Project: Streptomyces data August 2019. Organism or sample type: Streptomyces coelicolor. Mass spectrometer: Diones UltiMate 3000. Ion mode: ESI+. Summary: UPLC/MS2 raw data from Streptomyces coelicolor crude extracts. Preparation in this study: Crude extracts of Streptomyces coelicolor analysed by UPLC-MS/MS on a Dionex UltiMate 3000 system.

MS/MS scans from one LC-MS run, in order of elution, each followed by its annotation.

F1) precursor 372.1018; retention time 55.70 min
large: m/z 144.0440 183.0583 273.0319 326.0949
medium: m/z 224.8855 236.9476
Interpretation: C18H18N3O4S+; most likely C18H17N3O4S as [M+H]+. No structure assigned. Likely class: Indoles and derivatives.
Peak formulas, by exact mass: 144.0440 = C9H6NO+ | 183.0583 = C8H11N2OS+ | 273.0319 = C13H9N2O3S+ (loss of C5H9NO) | 326.0949 = C17H16N3O2S+ (loss of CH2O2)
Chance of each structure for C18H17N3O4S [M+H]+: CC(C)C(NC(=O)c1csc(C(=O)c2c[nH]c3ccccc23)n1)C(=O)O (in silico), p=0.23 | none of these, p=0.77

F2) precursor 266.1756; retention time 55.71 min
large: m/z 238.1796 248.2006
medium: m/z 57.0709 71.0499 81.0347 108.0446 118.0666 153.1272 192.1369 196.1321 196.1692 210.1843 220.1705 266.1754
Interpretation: The ion is C15H24NO3+.
Peak formulas, by exact mass: 57.0709 = C4H9+ | 71.0499 = C4H7O+ | 81.0347 = C5H5O+ | 108.0446 = C6H6NO+ | 153.1272 = C10H17O+ | 192.1369 = C12H18NO+ (loss of C3H6O2) | 196.1321 = C11H18NO2+ (loss of C4H6O) | 196.1692 = C12H22NO+ (loss of C3H2O2) | 210.1843 = C13H24NO+ (loss of C2O2) | 220.1705 = C14H22NO+ (loss of CH2O2) | 238.1796 = C14H24NO2+ (loss of CO) | 266.1754 = C15H24NO3+ precursor

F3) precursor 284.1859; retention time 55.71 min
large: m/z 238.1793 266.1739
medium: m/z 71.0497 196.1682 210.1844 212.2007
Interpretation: The ion is C15H26NO4+.
Peak formulas, by exact mass: 71.0497 = C4H7O+ | 196.1682 = C12H22NO+ (loss of C3H4O3) | 210.1844 = C13H24NO+ (loss of C2H2O3) | 212.2007 = C13H26NO+ (loss of C2O3) | 238.1793 = C14H24NO2+ (loss of CH2O2) | 266.1739 = C15H24NO3+ (loss of H2O)

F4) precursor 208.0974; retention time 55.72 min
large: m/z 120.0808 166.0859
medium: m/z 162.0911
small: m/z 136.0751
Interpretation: [M+H]+, C11H13NO3, CC(=O)NC(Cc1ccccc1)C(=O)O, N-acetylphenylalanine [level 2]. Class: Organic acids and derivatives > Carboxylic acids and derivatives.
Peak formulas, by exact mass: 120.0808 = C8H10N+ phenylalanine immonium | 162.0911 = C10H12NO+ (loss of CH2O2) | 166.0859 = C9H12NO2+ (loss of C2H2O)

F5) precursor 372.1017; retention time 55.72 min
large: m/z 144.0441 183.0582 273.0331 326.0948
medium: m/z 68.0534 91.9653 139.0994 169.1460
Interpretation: C18H18N3O4S+; most likely C18H17N3O4S as [M+H]+. No structure assigned. Likely class: Indoles and derivatives.
Peak formulas, by exact mass: 144.0441 = C9H6NO+ | 183.0582 = C8H11N2OS+ | 273.0331 = C13H9N2O3S+ (loss of C5H9NO) | 326.0948 = C17H16N3O2S+ (loss of CH2O2)
Chance of each structure for C18H17N3O4S [M+H]+: CC(C)C(NC(=O)c1csc(C(=O)c2c[nH]c3ccccc23)n1)C(=O)O (in silico), p=0.23 | none of these, p=0.77

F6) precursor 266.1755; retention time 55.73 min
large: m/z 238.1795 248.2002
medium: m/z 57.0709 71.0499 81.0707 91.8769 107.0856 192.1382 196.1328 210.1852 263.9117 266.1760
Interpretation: The ion is C15H24NO3+.
Peak formulas, by exact mass: 57.0709 = C4H9+ | 71.0499 = C4H7O+ | 81.0707 = C6H9+ | 107.0856 = C8H11+ | 192.1382 = C12H18NO+ (loss of C3H6O2) | 196.1328 = C11H18NO2+ (loss of C4H6O) | 210.1852 = C13H24NO+ (loss of C2O2) | 238.1795 = C14H24NO2+ (loss of CO) | 266.1760 = C15H24NO3+ precursor

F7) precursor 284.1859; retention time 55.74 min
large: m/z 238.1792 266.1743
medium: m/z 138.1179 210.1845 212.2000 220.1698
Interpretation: The ion is C15H26NO4+.
Peak formulas, by exact mass: 210.1845 = C13H24NO+ (loss of C2H2O3) | 212.2000 = C13H26NO+ (loss of C2O3) | 220.1698 = C14H22NO+ (loss of CH2O2 + H2O) | 238.1792 = C14H24NO2+ (loss of CH2O2) | 266.1743 = C15H24NO3+ (loss of H2O)

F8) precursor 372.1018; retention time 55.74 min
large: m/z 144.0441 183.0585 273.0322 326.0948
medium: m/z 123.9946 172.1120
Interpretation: C18H18N3O4S+; most likely C18H17N3O4S as [M+H]+. No structure assigned. Likely class: Indoles and derivatives.
Peak formulas, by exact mass: 144.0441 = C9H6NO+ | 172.1120 = C12H14N+ | 183.0585 = C8H11N2OS+ | 273.0322 = C13H9N2O3S+ (loss of C5H9NO) | 326.0948 = C17H16N3O2S+ (loss of CH2O2)
Chance of each structure for C18H17N3O4S [M+H]+: CC(C)C(NC(=O)c1csc(C(=O)c2c[nH]c3ccccc23)n1)C(=O)O (in silico), p=0.23 | none of these, p=0.77

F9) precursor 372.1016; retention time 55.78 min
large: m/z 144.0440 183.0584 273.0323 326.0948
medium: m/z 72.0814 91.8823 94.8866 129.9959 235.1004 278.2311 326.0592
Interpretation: C18H18N3O4S+; most likely C18H17N3O4S as [M+H]+. No structure assigned. Likely class: Indoles and derivatives.
Peak formulas, by exact mass: 72.0814 = C4H10N+ | 129.9959 = C4H4NO2S+ | 144.0440 = C9H6NO+ | 183.0584 = C8H11N2OS+ | 273.0323 = C13H9N2O3S+ (loss of C5H9NO) | 326.0592 = C16H12N3O3S+ (loss of C2H6O) | 326.0948 = C17H16N3O2S+ (loss of CH2O2)
Chance of each structure for C18H17N3O4S [M+H]+: CC(C)C(NC(=O)c1csc(C(=O)c2c[nH]c3ccccc23)n1)C(=O)O (in silico), p=0.23 | none of these, p=0.77

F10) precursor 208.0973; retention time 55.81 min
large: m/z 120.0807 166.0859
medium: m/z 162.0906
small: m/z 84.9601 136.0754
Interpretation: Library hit: N-acetylphenylalanine; C11H13NO3; [M+H]+; CC(=O)NC(Cc1ccccc1)C(=O)O. Class: Carboxylic acids and derivatives.
Peak formulas, by exact mass: 120.0807 = C8H10N+ phenylalanine immonium | 162.0906 = C10H12NO+ (loss of CH2O2) | 166.0859 = C9H12NO2+ (loss of C2H2O)

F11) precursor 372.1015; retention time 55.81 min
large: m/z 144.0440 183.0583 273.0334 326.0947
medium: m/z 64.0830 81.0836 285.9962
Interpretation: C18H18N3O4S+; most likely C18H17N3O4S as [M+H]+. No structure assigned. Likely class: Indoles and derivatives.
Peak formulas, by exact mass: 144.0440 = C9H6NO+ | 183.0583 = C8H11N2OS+ | 273.0334 = C13H9N2O3S+ (loss of C5H9NO) | 326.0947 = C17H16N3O2S+ (loss of CH2O2)
Chance of each structure for C18H17N3O4S [M+H]+: CC(C)C(NC(=O)c1csc(C(=O)c2c[nH]c3ccccc23)n1)C(=O)O (in silico), p=0.23 | none of these, p=0.77

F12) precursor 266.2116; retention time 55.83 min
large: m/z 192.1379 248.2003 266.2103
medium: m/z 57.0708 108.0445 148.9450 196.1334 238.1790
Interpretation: C16H28NO2+; most likely C16H27NO2 as [M+H]+. No structure assigned.
Peak formulas, by exact mass: 57.0708 = C4H9+ | 108.0445 = C6H6NO+ | 192.1379 = C12H18NO+ (loss of C4H10O) | 196.1334 = C11H18NO2+ (loss of C5H10) | 238.1790 = C14H24NO2+ (loss of C2H4) | 248.2003 = C16H26NO+ (loss of H2O) | 266.2103 = C16H28NO2+ precursor

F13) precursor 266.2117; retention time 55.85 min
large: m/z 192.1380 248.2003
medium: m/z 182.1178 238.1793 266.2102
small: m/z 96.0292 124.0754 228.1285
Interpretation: C16H28NO2+; most likely C16H27NO2 as [M+H]+. No structure assigned.
Peak formulas, by exact mass: 124.0754 = C7H10NO+ | 182.1178 = C10H16NO2+ (loss of C6H12) | 192.1380 = C12H18NO+ (loss of C4H10O) | 238.1793 = C14H24NO2+ (loss of C2H4) | 248.2003 = C16H26NO+ (loss of H2O) | 266.2102 = C16H28NO2+ precursor

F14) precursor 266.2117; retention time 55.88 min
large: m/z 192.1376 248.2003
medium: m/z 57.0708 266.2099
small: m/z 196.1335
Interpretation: C16H28NO2+; most likely C16H27NO2 as [M+H]+. No structure assigned.
Peak formulas, by exact mass: 57.0708 = C4H9+ | 192.1376 = C12H18NO+ (loss of C4H10O) | 196.1335 = C11H18NO2+ (loss of C5H10) | 248.2003 = C16H26NO+ (loss of H2O) | 266.2099 = C16H28NO2+ precursor

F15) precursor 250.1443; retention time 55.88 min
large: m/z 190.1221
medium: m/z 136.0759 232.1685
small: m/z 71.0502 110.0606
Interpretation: The ion is C14H20NO3+.
Peak formulas, by exact mass: 71.0502 = C4H7O+ | 110.0606 = C6H8NO+ | 136.0759 = C8H10NO+ | 190.1221 = C12H16NO+ (loss of C2H4O2)

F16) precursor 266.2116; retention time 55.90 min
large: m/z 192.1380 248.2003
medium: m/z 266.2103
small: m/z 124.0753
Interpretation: C16H28NO2+; most likely C16H27NO2 as [M+H]+. No structure assigned.
Peak formulas, by exact mass: 124.0753 = C7H10NO+ | 192.1380 = C12H18NO+ (loss of C4H10O) | 248.2003 = C16H26NO+ (loss of H2O) | 266.2103 = C16H28NO2+ precursor

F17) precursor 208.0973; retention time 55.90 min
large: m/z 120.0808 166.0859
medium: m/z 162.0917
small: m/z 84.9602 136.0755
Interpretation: [M+H]+, C11H13NO3, CC(=O)NC(Cc1ccccc1)C(=O)O, N-acetylphenylalanine [level 2]. Class: Organic acids and derivatives / Carboxylic acids and derivatives.
Peak formulas, by exact mass: 120.0808 = C8H10N+ phenylalanine immonium | 162.0917 = C10H12NO+ (loss of CH2O2) | 166.0859 = C9H12NO2+ (loss of C2H2O)

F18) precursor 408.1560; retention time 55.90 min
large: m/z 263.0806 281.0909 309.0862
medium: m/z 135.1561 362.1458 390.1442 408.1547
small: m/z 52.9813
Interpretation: C22H22N3O5+; most likely C22H21N3O5 as [M+H]+. No structure assigned.
Peak formulas, by exact mass: 263.0806 = C16H11N2O2+ | 281.0909 = C16H13N2O3+ | 309.0862 = C17H13N2O4+ (loss of C5H9NO) | 390.1442 = C22H20N3O4+ (loss of H2O) | 408.1547 = C22H22N3O5+ precursor
Chance of each structure for C22H21N3O5 [M+H]+: CC(C)C(NC(=O)c1cc2c([nH]c3ccccc32)c(-c2ccc(CO)o2)n1)C(=O)O (in silico), p=0.23 | none of these, p=0.77

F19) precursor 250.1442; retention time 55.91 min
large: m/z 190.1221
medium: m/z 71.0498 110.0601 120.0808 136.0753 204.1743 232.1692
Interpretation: The ion is C14H20NO3+.
Peak formulas, by exact mass: 71.0498 = C4H7O+ | 110.0601 = C6H8NO+ | 120.0808 = C8H10N+ | 136.0753 = C8H10NO+ | 190.1221 = C12H16NO+ (loss of C2H4O2)

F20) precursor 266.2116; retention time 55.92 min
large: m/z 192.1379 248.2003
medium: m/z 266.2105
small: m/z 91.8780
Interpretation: C16H28NO2+; most likely C16H27NO2 as [M+H]+. No structure assigned.
Peak formulas, by exact mass: 192.1379 = C12H18NO+ (loss of C4H10O) | 248.2003 = C16H26NO+ (loss of H2O) | 266.2105 = C16H28NO2+ precursor

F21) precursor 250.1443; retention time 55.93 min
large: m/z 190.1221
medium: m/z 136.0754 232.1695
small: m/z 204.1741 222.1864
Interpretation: The ion is C14H20NO3+.
Peak formulas, by exact mass: 136.0754 = C8H10NO+ | 190.1221 = C12H16NO+ (loss of C2H4O2)

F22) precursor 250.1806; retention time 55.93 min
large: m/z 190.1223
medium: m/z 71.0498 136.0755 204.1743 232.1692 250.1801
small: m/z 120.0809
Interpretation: C15H24NO2+; most likely C15H23NO2 as [M+H]+. No structure assigned.
Peak formulas, by exact mass: 71.0498 = C4H7O+ | 120.0809 = C8H10N+ | 136.0755 = C8H10NO+ | 190.1223 = C12H16NO+ (loss of C3H8O) | 204.1743 = C14H22N+ (loss of CH2O2) | 232.1692 = C15H22NO+ (loss of H2O) | 250.1801 = C15H24NO2+ precursor
Chance of each structure for C15H23NO2 [M+H]+: 2-(hexylamino)-3-phenylpropanoic acid, CCCCCCNC(Cc1ccccc1)C(=O)O, p=0.15 | none of these, p=0.85

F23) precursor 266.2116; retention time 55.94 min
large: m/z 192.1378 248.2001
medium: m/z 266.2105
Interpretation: C16H28NO2+; most likely C16H27NO2 as [M+H]+. No structure assigned.
Peak formulas, by exact mass: 192.1378 = C12H18NO+ (loss of C4H10O) | 248.2001 = C16H26NO+ (loss of H2O) | 266.2105 = C16H28NO2+ precursor

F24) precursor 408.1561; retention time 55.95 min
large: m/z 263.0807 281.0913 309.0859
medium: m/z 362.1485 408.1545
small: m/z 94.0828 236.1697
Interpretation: C22H22N3O5+; most likely C22H21N3O5 as [M+H]+. No structure assigned.
Peak formulas, by exact mass: 263.0807 = C16H11N2O2+ | 281.0913 = C16H13N2O3+ | 309.0859 = C17H13N2O4+ (loss of C5H9NO) | 362.1485 = C21H20N3O3+ (loss of CH2O2) | 408.1545 = C22H22N3O5+ precursor
Chance of each structure for C22H21N3O5 [M+H]+: CC(C)C(NC(=O)c1cc2c([nH]c3ccccc32)c(-c2ccc(CO)o2)n1)C(=O)O (in silico), p=0.23 | none of these, p=0.77

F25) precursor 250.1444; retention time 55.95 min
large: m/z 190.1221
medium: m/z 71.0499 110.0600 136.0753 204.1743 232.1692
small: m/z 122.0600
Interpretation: The ion is C14H20NO3+.
Peak formulas, by exact mass: 71.0499 = C4H7O+ | 110.0600 = C6H8NO+ | 122.0600 = C7H8NO+ | 136.0753 = C8H10NO+ | 190.1221 = C12H16NO+ (loss of C2H4O2)

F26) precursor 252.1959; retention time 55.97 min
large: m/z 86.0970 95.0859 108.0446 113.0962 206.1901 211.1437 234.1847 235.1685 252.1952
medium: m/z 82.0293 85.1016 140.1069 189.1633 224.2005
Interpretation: The ion is C15H26NO2+.
Peak formulas, by exact mass: 82.0293 = C4H4NO+ | 85.1016 = C6H13+ | 86.0970 = C5H12N+ | 95.0859 = C7H11+ | 108.0446 = C6H6NO+ | 113.0962 = C7H13O+ | 140.1069 = C8H14NO+ | 189.1633 = C14H21+ (loss of CH5NO2) | 206.1901 = C14H24N+ (loss of CH2O2) | 224.2005 = C14H26NO+ (loss of CO) | 234.1847 = C15H24NO+ (loss of H2O) | 235.1685 = C15H23O2+ (loss of NH3) | 252.1952 = C15H26NO2+ precursor

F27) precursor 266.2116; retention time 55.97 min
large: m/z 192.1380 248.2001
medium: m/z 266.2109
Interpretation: C16H28NO2+; most likely C16H27NO2 as [M+H]+. No structure assigned.
Peak formulas, by exact mass: 192.1380 = C12H18NO+ (loss of C4H10O) | 248.2001 = C16H26NO+ (loss of H2O) | 266.2109 = C16H28NO2+ precursor

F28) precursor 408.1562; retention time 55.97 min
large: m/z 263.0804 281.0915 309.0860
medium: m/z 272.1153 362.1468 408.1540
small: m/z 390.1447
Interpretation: C22H22N3O5+; most likely C22H21N3O5 as [M+H]+. No structure assigned.
Peak formulas, by exact mass: 263.0804 = C16H11N2O2+ | 281.0915 = C16H13N2O3+ | 309.0860 = C17H13N2O4+ (loss of C5H9NO) | 362.1468 = C21H20N3O3+ (loss of CH2O2) | 390.1447 = C22H20N3O4+ (loss of H2O) | 408.1540 = C22H22N3O5+ precursor
Chance of each structure for C22H21N3O5 [M+H]+: CC(C)C(NC(=O)c1cc2c([nH]c3ccccc32)c(-c2ccc(CO)o2)n1)C(=O)O (in silico), p=0.23 | none of these, p=0.77

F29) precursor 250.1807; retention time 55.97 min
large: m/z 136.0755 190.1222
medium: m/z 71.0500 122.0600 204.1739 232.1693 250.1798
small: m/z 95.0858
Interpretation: C15H24NO2+; most likely C15H23NO2 as [M+H]+. No structure assigned.
Peak formulas, by exact mass: 71.0500 = C4H7O+ | 95.0858 = C7H11+ | 122.0600 = C7H8NO+ | 136.0755 = C8H10NO+ | 190.1222 = C12H16NO+ (loss of C3H8O) | 204.1739 = C14H22N+ (loss of CH2O2) | 232.1693 = C15H22NO+ (loss of H2O) | 250.1798 = C15H24NO2+ precursor

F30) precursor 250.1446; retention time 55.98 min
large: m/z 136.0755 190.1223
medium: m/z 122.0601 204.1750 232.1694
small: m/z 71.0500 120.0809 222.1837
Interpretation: The ion is C14H20NO3+.
Peak formulas, by exact mass: 71.0500 = C4H7O+ | 120.0809 = C8H10N+ | 122.0601 = C7H8NO+ | 136.0755 = C8H10NO+ | 190.1223 = C12H16NO+ (loss of C2H4O2)
